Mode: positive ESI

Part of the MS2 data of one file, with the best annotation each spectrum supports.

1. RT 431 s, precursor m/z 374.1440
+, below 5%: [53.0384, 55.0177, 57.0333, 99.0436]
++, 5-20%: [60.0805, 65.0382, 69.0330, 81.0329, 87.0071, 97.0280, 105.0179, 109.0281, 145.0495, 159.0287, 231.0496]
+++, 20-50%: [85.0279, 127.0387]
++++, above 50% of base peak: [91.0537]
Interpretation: The ion is C16H24NO9+.
Peak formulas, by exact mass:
- 53.0384 = C4H5+
- 55.0177 = C3H3O+
- 65.0382 = C5H5+
- 69.0330 = C4H5O+
- 81.0329 = C5H5O+
- 85.0279 = C4H5O2+
- 87.0071 = C3H3O3+
- 91.0537 = C7H7+
- 97.0280 = C5H5O2+
- 99.0436 = C5H7O2+
- 105.0179 = C3H5O4+
- 109.0281 = C6H5O2+
- 127.0387 = C6H7O3+
- 145.0495 = C6H9O4+
- 159.0287 = C6H7O5+
- 231.0496 = C9H11O7+

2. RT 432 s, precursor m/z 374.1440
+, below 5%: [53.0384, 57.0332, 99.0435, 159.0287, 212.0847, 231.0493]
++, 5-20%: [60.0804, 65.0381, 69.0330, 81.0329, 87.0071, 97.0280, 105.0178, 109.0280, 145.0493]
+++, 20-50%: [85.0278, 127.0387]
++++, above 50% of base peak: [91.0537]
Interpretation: The ion is C16H24NO9+. Class: Organooxygen compounds.
Peak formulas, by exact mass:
- 53.0384 = C4H5+
- 65.0381 = C5H5+
- 69.0330 = C4H5O+
- 81.0329 = C5H5O+
- 85.0278 = C4H5O2+
- 87.0071 = C3H3O3+
- 91.0537 = C7H7+
- 97.0280 = C5H5O2+
- 99.0435 = C5H7O2+
- 105.0178 = C3H5O4+
- 109.0280 = C6H5O2+
- 127.0387 = C6H7O3+
- 145.0493 = C6H9O4+
- 159.0287 = C6H7O5+
- 231.0493 = C9H11O7+

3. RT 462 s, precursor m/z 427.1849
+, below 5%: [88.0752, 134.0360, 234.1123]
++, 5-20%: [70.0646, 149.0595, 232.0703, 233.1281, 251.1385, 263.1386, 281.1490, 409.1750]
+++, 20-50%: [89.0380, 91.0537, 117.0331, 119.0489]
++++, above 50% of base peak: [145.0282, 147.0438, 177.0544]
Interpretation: C23H27N2O6+; most likely C23H26N2O6 as [M+H]+. No structure assigned. Class: Cinnamic acids and derivatives.
Peak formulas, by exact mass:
- 70.0646 = C4H8N+
- 89.0380 = C7H5+
- 91.0537 = C7H7+
- 117.0331 = C8H5O+
- 119.0489 = C8H7O+
- 145.0282 = C9H5O2+
- 147.0438 = C9H7O2+
- 149.0595 = C9H9O2+
- 177.0544 = C10H9O3+
- 233.1281 = C13H17N2O2+
- 251.1385 = C13H19N2O3+
- 263.1386 = C14H19N2O3+
- 281.1490 = C14H21N2O4+
- 409.1750 = C23H25N2O5+ (H2O lost)

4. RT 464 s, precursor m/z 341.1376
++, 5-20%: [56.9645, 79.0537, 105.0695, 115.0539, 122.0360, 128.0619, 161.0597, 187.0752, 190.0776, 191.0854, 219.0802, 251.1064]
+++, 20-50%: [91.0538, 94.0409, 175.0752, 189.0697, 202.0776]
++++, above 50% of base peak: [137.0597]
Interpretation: The ion is C20H21O5+.
Peak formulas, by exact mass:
- 79.0537 = C6H7+
- 91.0538 = C7H7+
- 94.0409 = C6H6O+•
- 105.0695 = C8H9+
- 115.0539 = C9H7+
- 122.0360 = C7H6O2+•
- 128.0619 = C10H8+•
- 137.0597 = C8H9O2+
- 161.0597 = C10H9O2+
- 175.0752 = C11H11O2+
- 187.0752 = C12H11O2+
- 189.0697 = C15H9+
- 190.0776 = C15H10+•
- 191.0854 = C15H11+
- 202.0776 = C16H10+•
- 219.0802 = C16H11O+
- 251.1064 = C17H15O2+ (C3H6O3 lost)

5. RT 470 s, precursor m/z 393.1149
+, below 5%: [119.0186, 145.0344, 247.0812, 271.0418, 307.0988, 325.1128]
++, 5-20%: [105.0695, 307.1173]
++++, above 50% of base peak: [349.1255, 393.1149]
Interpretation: C17H22NaO9+; most likely C17H22O9 as [M+Na]+. No structure assigned.
Possible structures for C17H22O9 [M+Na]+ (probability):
- O=C(O)CC(=O)OCC1OC(OCCc2ccccc2)C(O)C(O)C1O (in silico), p=21%
- not listed, p=79%
Peak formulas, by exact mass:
- 105.0695 = C8H9+
- 247.0812 = C10H15O7+
- 307.1173 = C16H19O6+ (CH3NaO3 lost)
- 349.1255 = C16H22NaO7+ (CO2 lost)
- 393.1149 = precursor

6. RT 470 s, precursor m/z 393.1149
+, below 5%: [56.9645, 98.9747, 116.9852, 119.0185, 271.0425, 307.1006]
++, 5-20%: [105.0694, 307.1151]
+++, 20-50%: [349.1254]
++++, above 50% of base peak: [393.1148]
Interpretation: C17H22NaO9+; most likely C17H22O9 as [M+Na]+. No structure assigned.
Possible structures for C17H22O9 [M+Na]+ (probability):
- O=C(O)CC(=O)OCC1OC(OCCc2ccccc2)C(O)C(O)C1O (in silico), p=21%
- not listed, p=79%
Peak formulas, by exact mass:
- 105.0694 = C8H9+
- 271.0425 = C9H12NaO8+
- 307.1006 = C12H19O9+ (C5H3Na lost)
- 307.1151 = C14H20NaO6+ (C3H2O3 lost)
- 349.1254 = C16H22NaO7+ (CO2 lost)
- 393.1148 = precursor

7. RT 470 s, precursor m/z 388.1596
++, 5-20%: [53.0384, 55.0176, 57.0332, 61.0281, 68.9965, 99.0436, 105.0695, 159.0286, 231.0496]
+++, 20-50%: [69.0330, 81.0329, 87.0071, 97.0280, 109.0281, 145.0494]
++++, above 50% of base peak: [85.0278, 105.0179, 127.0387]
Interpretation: C17H26NO9+; most likely C17H22O9 as [M+NH4]+. No structure assigned. Class: Organooxygen compounds.
Possible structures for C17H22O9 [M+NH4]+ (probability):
- O=C(O)CC(=O)OCC1OC(OCCc2ccccc2)C(O)C(O)C1O (in silico), p=15%
- not listed, p=85%
Peak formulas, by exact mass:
- 53.0384 = C4H5+
- 55.0176 = C3H3O+
- 57.0332 = C3H5O+
- 61.0281 = C2H5O2+
- 68.9965 = C3HO2+
- 69.0330 = C4H5O+
- 81.0329 = C5H5O+
- 85.0278 = C4H5O2+
- 87.0071 = C3H3O3+
- 97.0280 = C5H5O2+
- 99.0436 = C5H7O2+
- 105.0179 = C3H5O4+
- 105.0695 = C8H9+
- 109.0281 = C6H5O2+
- 127.0387 = C6H7O3+
- 145.0494 = C6H9O4+
- 159.0286 = C6H7O5+
- 231.0496 = C9H11O7+

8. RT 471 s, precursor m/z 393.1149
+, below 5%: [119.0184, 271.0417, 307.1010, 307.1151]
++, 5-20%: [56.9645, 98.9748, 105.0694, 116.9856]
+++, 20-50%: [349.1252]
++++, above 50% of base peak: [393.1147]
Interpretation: C17H22NaO9+; most likely C17H22O9 as [M+Na]+. No structure assigned.
Possible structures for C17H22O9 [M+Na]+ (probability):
- O=C(O)CC(=O)OCC1OC(OCCc2ccccc2)C(O)C(O)C1O (in silico), p=21%
- not listed, p=79%
Peak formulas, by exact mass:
- 105.0694 = C8H9+
- 271.0417 = C9H12NaO8+
- 307.1010 = C12H19O9+ (C5H3Na lost)
- 307.1151 = C14H20NaO6+ (C3H2O3 lost)
- 349.1252 = C16H22NaO7+ (CO2 lost)
- 393.1147 = precursor

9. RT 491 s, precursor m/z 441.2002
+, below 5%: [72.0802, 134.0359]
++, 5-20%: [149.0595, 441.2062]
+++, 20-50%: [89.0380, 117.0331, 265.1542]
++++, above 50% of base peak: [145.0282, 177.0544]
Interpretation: C24H28N2O6, [M+H]+: Diferuloyl putrescine or an isomer (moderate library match). C(CCNC(=O)C=Cc1ccc(O)c(OC)c1)CNC(=O)C=Cc1ccc(O)c(OC)c1.
Peak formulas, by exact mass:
- 117.0331 = C8H5O+
- 145.0282 = C9H5O2+
- 149.0595 = C9H9O2+
- 177.0544 = C10H9O3+
- 265.1542 = C14H21N2O3+
- 441.2062 = precursor

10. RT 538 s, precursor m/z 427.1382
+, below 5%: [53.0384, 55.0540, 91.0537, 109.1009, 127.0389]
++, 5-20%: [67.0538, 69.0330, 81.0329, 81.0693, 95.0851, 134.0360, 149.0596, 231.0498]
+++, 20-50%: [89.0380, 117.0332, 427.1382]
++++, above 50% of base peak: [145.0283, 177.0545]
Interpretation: Tentative composition C23H23O8+.
Peak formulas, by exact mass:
- 55.0540 = C4H7+
- 67.0538 = C5H7+
- 69.0330 = C4H5O+
- 81.0329 = C5H5O+
- 81.0693 = C6H9+
- 89.0380 = C7H5+
- 95.0851 = C7H11+
- 117.0332 = C8H5O+
- 127.0389 = C6H7O3+
- 145.0283 = C9H5O2+
- 149.0596 = C9H9O2+
- 177.0545 = C10H9O3+
- 231.0498 = C9H11O7+
- 427.1382 = precursor

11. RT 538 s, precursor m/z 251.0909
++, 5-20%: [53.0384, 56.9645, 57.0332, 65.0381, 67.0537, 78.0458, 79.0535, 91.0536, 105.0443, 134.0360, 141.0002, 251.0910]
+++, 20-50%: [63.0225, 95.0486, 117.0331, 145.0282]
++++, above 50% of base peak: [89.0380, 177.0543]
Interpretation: C13H15O5+; most likely C13H14O5 as [M+H]+. No structure assigned. Class: Cinnamic acids and derivatives.
Possible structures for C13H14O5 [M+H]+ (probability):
- COC(=O)C=Cc1ccc(OC(C)=O)c(OC)c1, p=6%
- 2-oxopropyl 3-(4-hydroxy-3-methoxyphenyl)prop-2-enoate, COc1cc(C=CC(=O)OCC(C)=O)ccc1O, p=4%
- COc1cc(C=CC(=O)OCC2CO2)ccc1O, p=4%
- not listed, p=86%
Peak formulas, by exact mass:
- 53.0384 = C4H5+
- 57.0332 = C3H5O+
- 63.0225 = C5H3+
- 65.0381 = C5H5+
- 67.0537 = C5H7+
- 78.0458 = C6H6+•
- 79.0535 = C6H7+
- 89.0380 = C7H5+
- 91.0536 = C7H7+
- 95.0486 = C6H7O+
- 117.0331 = C8H5O+
- 145.0282 = C9H5O2+
- 177.0543 = C10H9O3+ (C3H6O2 lost)
- 251.0910 = precursor

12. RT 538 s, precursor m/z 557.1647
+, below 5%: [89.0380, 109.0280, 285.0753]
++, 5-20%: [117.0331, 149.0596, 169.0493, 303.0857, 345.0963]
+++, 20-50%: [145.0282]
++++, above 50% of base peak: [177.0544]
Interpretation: The ion is C28H29O12+. Class: Cinnamic acids and derivatives.
Peak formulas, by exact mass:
- 89.0380 = C7H5+
- 109.0280 = C6H5O2+
- 117.0331 = C8H5O+
- 145.0282 = C9H5O2+
- 149.0596 = C9H9O2+
- 169.0493 = C8H9O4+
- 177.0544 = C10H9O3+
- 303.0857 = C16H15O6+
- 345.0963 = C18H17O7+

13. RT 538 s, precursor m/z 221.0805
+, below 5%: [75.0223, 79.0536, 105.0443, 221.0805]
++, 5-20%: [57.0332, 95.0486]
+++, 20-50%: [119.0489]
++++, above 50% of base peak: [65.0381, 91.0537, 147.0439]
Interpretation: The ion is C12H13O4+.
Peak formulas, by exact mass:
- 57.0332 = C3H5O+
- 65.0381 = C5H5+
- 91.0537 = C7H7+
- 95.0486 = C6H7O+
- 119.0489 = C8H7O+
- 147.0439 = C9H7O2+ (C3H6O2 lost)
- 221.0805 = precursor

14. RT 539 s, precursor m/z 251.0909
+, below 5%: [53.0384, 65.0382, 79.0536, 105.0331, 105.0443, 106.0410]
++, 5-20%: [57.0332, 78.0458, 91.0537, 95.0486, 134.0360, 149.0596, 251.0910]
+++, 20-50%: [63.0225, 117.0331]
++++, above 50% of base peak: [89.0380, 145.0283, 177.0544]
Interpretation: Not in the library, but it fragments like Ethyl caffeate (CCOC(=O)C=Cc1ccc(O)c(O)c1) offset by +42.0106 = +C2H2O. That gives C13H14O5 ([M+H]+). The formula is firmer than the structure.
Peak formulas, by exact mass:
- 79.0536 = C6H7+
- 89.0380 = C7H5+
- 91.0537 = C7H7+
- 117.0331 = C8H5O+
- 145.0283 = C9H5O2+
- 149.0596 = C9H9O2+
- 177.0544 = C10H9O3+ (C3H6O2 lost)
- 251.0910 = precursor

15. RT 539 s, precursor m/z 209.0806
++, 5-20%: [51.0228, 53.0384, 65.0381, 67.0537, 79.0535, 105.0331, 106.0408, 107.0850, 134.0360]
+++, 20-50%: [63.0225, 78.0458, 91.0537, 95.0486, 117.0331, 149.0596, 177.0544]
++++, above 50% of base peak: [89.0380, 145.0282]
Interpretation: The ion is C11H13O4+.
Peak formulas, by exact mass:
- 51.0228 = C4H3+
- 53.0384 = C4H5+
- 63.0225 = C5H3+
- 65.0381 = C5H5+
- 67.0537 = C5H7+
- 78.0458 = C6H6+•
- 79.0535 = C6H7+
- 89.0380 = C7H5+
- 91.0537 = C7H7+
- 95.0486 = C6H7O+
- 105.0331 = C7H5O+
- 107.0850 = C8H11+
- 117.0331 = C8H5O+ (C3H8O3 lost)
- 145.0282 = C9H5O2+ (C2H8O2 lost)
- 149.0596 = C9H9O2+ (C2H4O2 lost)
- 177.0544 = C10H9O3+ (CH4O lost)

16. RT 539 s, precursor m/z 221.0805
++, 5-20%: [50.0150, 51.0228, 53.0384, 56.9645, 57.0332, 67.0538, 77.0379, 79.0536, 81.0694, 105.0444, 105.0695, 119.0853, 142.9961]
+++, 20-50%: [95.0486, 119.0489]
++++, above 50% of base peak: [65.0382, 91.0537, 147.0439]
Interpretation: The ion is C12H13O4+.
Peak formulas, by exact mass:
- 51.0228 = C4H3+
- 53.0384 = C4H5+
- 57.0332 = C3H5O+
- 65.0382 = C5H5+
- 67.0538 = C5H7+
- 77.0379 = C6H5+
- 79.0536 = C6H7+
- 81.0694 = C6H9+
- 91.0537 = C7H7+
- 95.0486 = C6H7O+
- 105.0695 = C8H9+
- 119.0489 = C8H7O+
- 119.0853 = C9H11+
- 147.0439 = C9H7O2+ (C3H6O2 lost)

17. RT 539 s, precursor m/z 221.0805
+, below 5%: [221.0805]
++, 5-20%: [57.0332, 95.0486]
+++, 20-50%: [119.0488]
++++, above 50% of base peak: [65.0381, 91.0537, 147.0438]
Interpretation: The ion is C12H13O4+.
Peak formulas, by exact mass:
- 57.0332 = C3H5O+
- 65.0381 = C5H5+
- 91.0537 = C7H7+
- 95.0486 = C6H7O+
- 119.0488 = C8H7O+
- 147.0438 = C9H7O2+ (C3H6O2 lost)
- 221.0805 = precursor

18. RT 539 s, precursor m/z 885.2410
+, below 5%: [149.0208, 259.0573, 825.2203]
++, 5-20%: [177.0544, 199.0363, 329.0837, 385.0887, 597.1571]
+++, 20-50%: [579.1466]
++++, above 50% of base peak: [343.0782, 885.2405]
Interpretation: [M+Na]+ of C40H46O21: COc1cc(C=CC(=O)OCC2OC(COC(C)=O)(OC3OC(COC(C)=O)C(OC(C)=O)C(O)C3OC(C)=O)C(OC(=O)C=Cc3ccc(O)c(OC)c3)C2O)ccc1O, or an isomer much like it. Class: Carboxylic acids and derivatives.
Possible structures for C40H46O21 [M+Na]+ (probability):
- COc1cc(C=CC(=O)OCC2OC(COC(C)=O)(OC3OC(COC(C)=O)C(OC(C)=O)C(O)C3OC(C)=O)C(OC(=O)C=Cc3ccc(O)c(OC)c3)C2O)ccc1O, p=17%
- COc1cc(C=CC(=O)OCC2OC(COC(C)=O)(OC3OC(COC(C)=O)C(O)C(OC(C)=O)C3OC(C)=O)C(OC(=O)C=Cc3ccc(O)c(OC)c3)C2O)ccc1O, p=10%
- COc1cc(C=CC(=O)OCC2OC(COC(C)=O)(OC3OC(COC(C)=O)C(OC(C)=O)C(OC(C)=O)C3O)C(OC(=O)C=Cc3ccc(O)c(OC)c3)C2O)ccc1O, p=6%
- COc1cc(C=CC(=O)OCC2OC(CO)(OC3OC(COC(C)=O)C(OC(C)=O)C(O)C3OC(C)=O)C(OC(=O)C=Cc3ccc(OC(C)=O)c(OC)c3)C2O)ccc1O (in silico), p=4%
- not listed, p=63%
Peak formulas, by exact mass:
- 177.0544 = C10H9O3+
- 199.0363 = C10H8NaO3+
- 259.0573 = C12H12NaO5+
- 329.0837 = C12H18NaO9+
- 343.0782 = C16H16NaO7+
- 385.0887 = C18H18NaO8+
- 825.2203 = C38H42NaO19+ (C2H4O2 lost)
- 885.2405 = precursor

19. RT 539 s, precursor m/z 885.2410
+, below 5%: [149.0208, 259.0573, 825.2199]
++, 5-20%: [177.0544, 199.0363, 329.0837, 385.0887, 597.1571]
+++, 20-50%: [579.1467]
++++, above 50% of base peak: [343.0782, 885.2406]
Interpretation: [M+Na]+ of C40H46O21: COc1cc(C=CC(=O)OCC2OC(COC(C)=O)(OC3OC(COC(C)=O)C(OC(C)=O)C(O)C3OC(C)=O)C(OC(=O)C=Cc3ccc(O)c(OC)c3)C2O)ccc1O, or an isomer much like it. Class: Carboxylic acids and derivatives.
Possible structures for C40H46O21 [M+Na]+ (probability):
- COc1cc(C=CC(=O)OCC2OC(COC(C)=O)(OC3OC(COC(C)=O)C(OC(C)=O)C(O)C3OC(C)=O)C(OC(=O)C=Cc3ccc(O)c(OC)c3)C2O)ccc1O, p=17%
- COc1cc(C=CC(=O)OCC2OC(COC(C)=O)(OC3OC(COC(C)=O)C(O)C(OC(C)=O)C3OC(C)=O)C(OC(=O)C=Cc3ccc(O)c(OC)c3)C2O)ccc1O, p=10%
- COc1cc(C=CC(=O)OCC2OC(COC(C)=O)(OC3OC(COC(C)=O)C(OC(C)=O)C(OC(C)=O)C3O)C(OC(=O)C=Cc3ccc(O)c(OC)c3)C2O)ccc1O, p=6%
- COc1cc(C=CC(=O)OCC2OC(CO)(OC3OC(COC(C)=O)C(OC(C)=O)C(O)C3OC(C)=O)C(OC(=O)C=Cc3ccc(OC(C)=O)c(OC)c3)C2O)ccc1O (in silico), p=4%
- not listed, p=63%
Peak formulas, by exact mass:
- 177.0544 = C10H9O3+
- 199.0363 = C10H8NaO3+
- 259.0573 = C12H12NaO5+
- 329.0837 = C12H18NaO9+
- 343.0782 = C16H16NaO7+
- 385.0887 = C18H18NaO8+
- 825.2199 = C38H42NaO19+ (C2H4O2 lost)
- 885.2406 = precursor

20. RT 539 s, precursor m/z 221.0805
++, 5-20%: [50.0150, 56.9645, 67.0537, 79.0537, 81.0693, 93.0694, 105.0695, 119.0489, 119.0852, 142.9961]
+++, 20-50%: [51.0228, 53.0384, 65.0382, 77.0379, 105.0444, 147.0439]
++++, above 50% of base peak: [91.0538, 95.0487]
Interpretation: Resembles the [M+H]+ spectrum of chromocarb (O=C(O)c1cc(=O)c2ccccc2o1, m/z 191.0339); the precursor differs by +C2H6. Ion C12H13O4+, neutral C12H12O4. The scaffold is a hypothesis.
Peak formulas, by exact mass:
- 50.0150 = C4H2+•
- 51.0228 = C4H3+
- 53.0384 = C4H5+
- 65.0382 = C5H5+
- 67.0537 = C5H7+
- 77.0379 = C6H5+
- 81.0693 = C6H9+
- 91.0538 = C7H7+
- 93.0694 = C7H9+
- 95.0487 = C6H7O+
- 119.0852 = C9H11+
- 147.0439 = C9H7O2+ (C3H6O2 lost)

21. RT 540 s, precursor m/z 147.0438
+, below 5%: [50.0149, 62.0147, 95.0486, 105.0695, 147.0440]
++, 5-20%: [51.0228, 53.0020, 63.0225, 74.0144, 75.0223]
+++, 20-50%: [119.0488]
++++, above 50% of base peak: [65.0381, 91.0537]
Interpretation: The ion is C9H7O2+.
Peak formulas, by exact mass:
- 51.0228 = C4H3+ (C5H4O2 lost)
- 53.0020 = C3HO+ (C6H6O lost)
- 63.0225 = C5H3+ (C4H4O2 lost)
- 65.0381 = C5H5+ (C4H2O2 lost)
- 91.0537 = C7H7+ (C2O2 lost)
- 119.0488 = C8H7O+ (CO lost)
- 147.0440 = precursor

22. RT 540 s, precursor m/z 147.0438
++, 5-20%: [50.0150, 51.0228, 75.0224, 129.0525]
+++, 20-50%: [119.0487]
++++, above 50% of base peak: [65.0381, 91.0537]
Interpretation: The ion is C9H7O2+.
Peak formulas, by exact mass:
- 50.0150 = C4H2+•
- 51.0228 = C4H3+ (C5H4O2 lost)
- 65.0381 = C5H5+ (C4H2O2 lost)
- 91.0537 = C7H7+ (C2O2 lost)
- 119.0487 = C8H7O+ (CO lost)

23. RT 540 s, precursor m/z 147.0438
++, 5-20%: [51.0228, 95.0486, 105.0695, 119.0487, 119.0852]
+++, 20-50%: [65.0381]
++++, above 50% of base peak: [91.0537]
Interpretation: The ion is C9H7O2+.
Peak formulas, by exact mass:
- 51.0228 = C4H3+ (C5H4O2 lost)
- 65.0381 = C5H5+ (C4H2O2 lost)
- 91.0537 = C7H7+ (C2O2 lost)
- 119.0487 = C8H7O+ (CO lost)

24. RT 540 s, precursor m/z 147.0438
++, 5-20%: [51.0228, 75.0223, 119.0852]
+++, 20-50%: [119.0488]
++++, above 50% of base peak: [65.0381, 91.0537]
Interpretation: The ion is C9H7O2+.
Peak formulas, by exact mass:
- 51.0228 = C4H3+ (C5H4O2 lost)
- 65.0381 = C5H5+ (C4H2O2 lost)
- 91.0537 = C7H7+ (C2O2 lost)
- 119.0488 = C8H7O+ (CO lost)
